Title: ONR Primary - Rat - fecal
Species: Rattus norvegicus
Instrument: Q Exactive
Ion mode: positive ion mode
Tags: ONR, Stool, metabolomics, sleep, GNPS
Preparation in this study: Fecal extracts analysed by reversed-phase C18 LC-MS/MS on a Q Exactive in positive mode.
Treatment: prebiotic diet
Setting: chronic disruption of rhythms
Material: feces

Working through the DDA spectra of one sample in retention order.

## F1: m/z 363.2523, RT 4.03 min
{"peakList": [[327.231, 100, "C22H31O2+ (loss of 2 H2O)"], [345.205, 73], [253.195, 47, "C19H25+"], [345.244, 27, "C22H33O3+ (loss of H2O)"], [147.117, 24, "C11H15+"], [159.117, 24, "C12H15+"], [107.085, 20, "C8H11+"], [91.054, 19, "C7H7+"], [93.070, 19, "C7H9+"], [229.122, 19], [237.131, 19], [135.080, 18, "C9H11O+"], [133.101, 18, "C10H13+"], [299.164, 17], [105.070, 16, "C8H9+"], [145.101, 16, "C11H13+"], [81.070, 16, "C6H9+"], [121.101, 16, "C9H13+"]]}
ID: Ion formula C22H35O4+; adduct and structure open. Class: Steroids and steroid derivatives.
Ranked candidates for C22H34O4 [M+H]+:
  CCOC(=O)C1CCC2C3CCC4CC(O)CCC4(C)C3C(=O)CC12C: 9%
  CC(C(=O)O)C1CCC2C3CCC4CC(O)CCC4(C)C3C(=O)CC12C: 3%
  not listed: 88%

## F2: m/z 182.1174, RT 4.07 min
{"peakList": [[122.096, 100, "C8H12N+ (loss of C2H4O2)"], [182.118, 46, "C10H16NO2+ (precursor)"], [164.107, 10, "C10H14NO+ (loss of H2O)"], [123.100, 6]]}
ID: Ion formula C10H16NO2+; adduct and structure open.

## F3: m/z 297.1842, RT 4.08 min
{"peakList": [[209.133, 100, "C16H17+ (loss of C4H8O2)"], [297.185, 66, "C20H25O2+ (precursor)"], [251.179, 52, "C19H23+ (loss of CH2O2)"], [173.133, 21, "C13H17+"], [237.127, 10, "C17H17O+ (loss of C3H8O)"], [111.044, 9, "C6H7O2+"], [181.101, 8, "C14H13+"], [210.136, 7], [113.060, 7, "C6H9O2+"], [187.148, 6, "C14H19+"], [197.132, 6, "C15H17+"], [252.184, 6], [167.085, 5, "C13H11+"], [143.086, 5, "C11H11+"], [147.117, 5, "C11H15+"], [125.060, 5, "C7H9O2+"], [279.174, 5, "C20H23O+ (loss of H2O)"], [131.086, 4]]}
ID: C20H25O2+; most likely C20H24O2 as [M+H]+. No structure assigned.
Ranked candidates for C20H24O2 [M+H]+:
  CC(C)c1ccc2c(c1)CCC1C3=C(CCC21C)C(=O)OC3: 44%
  not listed: 56%

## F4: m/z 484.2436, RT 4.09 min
{"peakList": [[359.160, 100, "C19H23N2O5+"], [331.166, 28, "C18H23N2O4+"], [360.163, 12], [152.071, 8, "C8H10NO2+"], [180.102, 8, "C10H14NO2+"], [126.091, 8, "C7H12NO+"], [271.143, 7], [83.086, 7, "C6H11+"]]}
ID: Ion formula C26H34N3O6+; adduct and structure open.

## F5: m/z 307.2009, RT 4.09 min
{"peakList": [[182.118, 100, "C10H16NO2+"], [122.096, 36, "C8H12N+"], [247.180, 18, "C15H23N2O+ (loss of C2H4O2)"], [164.107, 11, "C10H14NO+"], [307.201, 9, "C17H27N2O3+ (precursor)"], [126.091, 8, "C7H12NO+"], [183.121, 6], [83.086, 5, "C6H11+"]]}
ID: Tentative composition C17H27N2O3+.
